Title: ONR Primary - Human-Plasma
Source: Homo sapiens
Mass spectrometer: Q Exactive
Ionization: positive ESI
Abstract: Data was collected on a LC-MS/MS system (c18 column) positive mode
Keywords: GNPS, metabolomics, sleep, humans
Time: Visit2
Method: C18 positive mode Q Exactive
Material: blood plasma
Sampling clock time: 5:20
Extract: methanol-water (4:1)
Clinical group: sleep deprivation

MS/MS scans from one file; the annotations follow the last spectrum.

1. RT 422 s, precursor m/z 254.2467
ABUNDANT: 57.034 [C3H5O+] 57.070 [C4H9+] 69.070 [C5H9+] 81.070 [C6H9+] 83.085 [C6H11+] 95.085 [C7H11+] 97.101 [C7H13+] 109.101 [C8H13+] 254.248 [C16H32NO+ (precursor)]
LESS ABUNDANT: 71.086 [C5H11+]
2. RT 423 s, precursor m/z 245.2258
ABUNDANT: 245.226 [C18H29+ (precursor)]
LESS ABUNDANT: 81.070 [C6H9+] 95.085 [C7H11+] 121.101 [C9H13+] 133.101 [C10H13+] 135.117 [C10H15+] 147.117 [C11H15+ (C7H14 lost)] 149.132 [C11H17+ (C7H12 lost)] 163.148 [C12H19+ (C6H10 lost)] 175.148 [C13H19+ (C5H10 lost)]
3. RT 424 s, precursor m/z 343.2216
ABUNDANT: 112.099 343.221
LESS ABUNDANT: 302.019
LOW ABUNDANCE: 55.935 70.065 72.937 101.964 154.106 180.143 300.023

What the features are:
1 (254.2467): The ion is best explained as C16H32NO+.
2 (245.2258): Ion formula C18H29+; adduct and structure open.
3 (343.2216): Not annotated.
